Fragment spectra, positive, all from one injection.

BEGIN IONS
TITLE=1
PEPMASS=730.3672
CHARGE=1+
244.1679 100
730.3653 41 C35H52N7O8S+ (precursor)
217.1348 32
226.1563 18
245.1681 16 C12H25N2OS+
488.2908 16
340.1352 15
459.2162 10
147.1144 10 C6H15N2O2+
489.2933 10
129.1043 7
218.1326 7 C9H20N3OS+
84.0839 5
487.2089 4
468.4147 4
243.0823 4
130.0901 3
341.1487 3
END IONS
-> Likely formula C35H51N7O8S ([M+H]+, ion C35H52N7O8S+). Retention time: 2.6 min.
Chance of each structure for C35H51N7O8S [M+H]+: CSCCC(NC(=O)C1CCC(=O)N1)C(=O)N1CCCC1C(=O)NC(Cc1ccccc1)C(=O)N1CCCC1C(=O)NC(CCCCN)C(=O)O (in silico) 0.22; something else 0.78

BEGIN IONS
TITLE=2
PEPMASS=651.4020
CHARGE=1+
153.1280 100 C10H17O+
171.1390 76 C10H19O2+
135.1168 29 C10H15+
239.0960 13
129.0577 9
172.1415 9
111.0477 6
111.1185 6 C8H15+
83.0857 5 C6H11+
293.1265 5 C12H21O8+
154.1341 5
183.0635 5 C9H11O4+
189.1485 5 C10H21O3+
107.0848 4 C8H11+
257.1032 4
171.0605 4
97.0672 3
153.0533 3
END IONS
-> Ion formula C32H59O13+; adduct and structure open. Retention time: 4.9 min.

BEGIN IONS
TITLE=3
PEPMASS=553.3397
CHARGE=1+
553.3337 100 C28H50NaO9+ (precursor)
407.2752 55 C22H40NaO5+
357.1885 49
211.1313 39
408.2762 12
409.2894 11 C22H42NaO5+
358.1932 9
359.1857 5
239.1626 5
187.0560 4
169.0487 4
237.1395 4
274.1444 2
179.0233 2
287.1223 2
407.0658 2
410.2889 2
251.0829 2
END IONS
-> Likely formula C28H50O9 ([M+Na]+, ion C28H50NaO9+). Class: Fatty Acyls. Retention time: 5.5 min.
Chance of each structure for C28H50O9 [M+Na]+: CCCCCCC=CCC(CC(=O)OC(CCCCCCC)CC(=O)O)OC1OC(C)C(O)C(O)C1O 0.12; CCCCCCCC=CC(CC(=O)O)OC(=O)CC(CCCCCCC)OC1OC(C)C(O)C(O)C1O (in silico) 0.11; something else 0.77

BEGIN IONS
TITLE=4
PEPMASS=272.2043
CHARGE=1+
159.0689 100
272.2035 92 C18H26NO+ (precursor)
270.1855 60
184.0787 27
186.0918 24 C12H12NO+ loss of C6H14
185.0830 18
175.0627 17
172.0753 15 C11H10NO+
168.0856 12
173.0695 8
189.0714 7
162.0554 6
188.0735 6
254.1836 6
234.1276 5
146.0628 5
224.1222 5
177.0585 5
END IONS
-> Likely formula C18H25NO ([M+H]+, ion C18H26NO+). Retention time: 7.1 min.
Chance of each structure for C18H25NO [M+H]+: 2-Nonylquinolin-4(1h)-One, CCCCCCCCCc1cc(=O)c2ccccc2[nH]1 0.45; 3-methyl-2-octyl-1H-quinolin-4-one, CCCCCCCCc1[nH]c2ccccc2c(=O)c1C 0.13; something else 0.42

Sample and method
Organism or sample type: Pseudomonas aeruginosa
Acquired on: microTOF LC
Strain: PA14
Genotype: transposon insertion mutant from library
Extract: ethyl acetate/methanol
Study: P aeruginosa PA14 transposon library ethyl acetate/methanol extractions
Tags: proteomics
